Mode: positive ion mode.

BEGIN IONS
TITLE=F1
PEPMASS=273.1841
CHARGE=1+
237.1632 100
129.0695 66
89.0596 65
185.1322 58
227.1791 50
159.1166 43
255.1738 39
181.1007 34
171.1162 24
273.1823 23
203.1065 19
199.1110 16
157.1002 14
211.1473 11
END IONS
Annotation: Ion formula C18H25O2+; adduct and structure open. Confidence 1.00. tR 322 s.
Assigned peaks: m/z 273.1823 C18H25O2+ (precursor) | m/z 255.1738 C18H23O+ (loss of H2O) | m/z 237.1632 C18H21+ (loss of 2 H2O) | m/z 227.1791 C17H23+ (loss of CH2O2) | m/z 211.1473 C16H19+ (loss of C2H6O2) | m/z 203.1065 C13H15O2+ (loss of C5H10) | m/z 199.1110 C14H15O+ (loss of C4H10O) | m/z 185.1322 C14H17+ (loss of C4H8O2) | m/z 171.1162 C13H15+ | m/z 159.1166 C12H15+ | m/z 157.1002 C12H13+ | m/z 129.0695 C10H9+

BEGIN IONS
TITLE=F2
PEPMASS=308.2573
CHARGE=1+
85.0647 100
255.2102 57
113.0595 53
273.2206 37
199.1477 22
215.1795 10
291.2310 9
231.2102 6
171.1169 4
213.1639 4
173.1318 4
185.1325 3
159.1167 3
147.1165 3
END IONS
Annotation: Likely formula C19H30O2 ([M+NH4]+, ion C19H34NO2+). Confidence 0.95. tR 339 s.
Ranked candidates for C19H30O2 [M+NH4]+: Androsterone, CC12CCC3C(CCC4CC(O)CCC43C)C1CCC2=O: 11% | 3-Hydroxyandrostan-16-one, CC12CCC3C(CCC4CC(O)CCC43C)C1CC(=O)C2: 11% | something else: 78%
Assigned peaks: m/z 291.2310 C19H31O2+ (loss of NH3) | m/z 273.2206 C19H29O+ (loss of H2O + NH3) | m/z 255.2102 C19H27+ (loss of 2 H2O + NH3) | m/z 231.2102 C17H27+ (loss of C2H7NO2) | m/z 215.1795 C16H23+ (loss of C3H11NO2) | m/z 113.0595 C6H9O2+ | m/z 85.0647 C5H9O+

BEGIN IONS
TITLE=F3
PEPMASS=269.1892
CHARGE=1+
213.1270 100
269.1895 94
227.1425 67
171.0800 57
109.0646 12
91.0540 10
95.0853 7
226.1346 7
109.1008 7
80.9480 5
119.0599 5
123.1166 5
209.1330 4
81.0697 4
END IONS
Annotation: Ion formula C19H25O+; adduct and structure open. Confidence 0.99. tR 342 s.
Assigned peaks: m/z 269.1895 C19H25O+ (precursor) | m/z 227.1425 C16H19O+ (loss of C3H6) | m/z 213.1270 C15H17O+ (loss of C4H8) | m/z 209.1330 C16H17+ (loss of C3H8O) | m/z 171.0800 C12H11O+ (loss of C7H14) | m/z 123.1166 C9H15+ | m/z 109.1008 C8H13+ | m/z 109.0646 C7H9O+ | m/z 95.0853 C7H11+ | m/z 91.0540 C7H7+ | m/z 81.0697 C6H9+

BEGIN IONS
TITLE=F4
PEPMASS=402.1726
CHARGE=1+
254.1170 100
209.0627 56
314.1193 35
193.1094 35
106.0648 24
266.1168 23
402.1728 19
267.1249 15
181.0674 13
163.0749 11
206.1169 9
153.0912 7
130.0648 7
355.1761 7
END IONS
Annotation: Best ion formula, uncertain: C22H28NO4S+. Confidence 0.57. tR 349 s.
Assigned peaks: m/z 402.1728 C22H28NO4S+ (precursor) | m/z 314.1193 C18H20NO2S+ (loss of C4H8O2) | m/z 267.1249 C17H17NO2+• | m/z 266.1168 C17H16NO2+ | m/z 254.1170 C16H16NO2+ | m/z 209.0627 C11H13O2S+ | m/z 206.1169 C12H16NO2+ | m/z 193.1094 C11H15NO2+• | m/z 181.0674 C10H13OS+ | m/z 163.0749 C10H11O2+ | m/z 153.0912 C9H13O2+ | m/z 130.0648 C9H8N+ | m/z 106.0648 C7H8N+

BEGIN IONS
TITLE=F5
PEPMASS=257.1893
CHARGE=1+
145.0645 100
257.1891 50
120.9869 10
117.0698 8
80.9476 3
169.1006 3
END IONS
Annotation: Ion formula C18H25O+; adduct and structure open. Confidence 0.98. tR 382 s.
Assigned peaks: m/z 257.1891 C18H25O+ (precursor) | m/z 145.0645 C10H9O+ | m/z 117.0698 C9H9+

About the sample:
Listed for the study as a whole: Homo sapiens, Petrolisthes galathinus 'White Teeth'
Mass spectrometer: Q Exactive
Extract: methanol-water (1:1)
Method: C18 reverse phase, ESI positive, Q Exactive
Data set: phase2 1000 teeth
Keywords: Teeth, Stains
Accession: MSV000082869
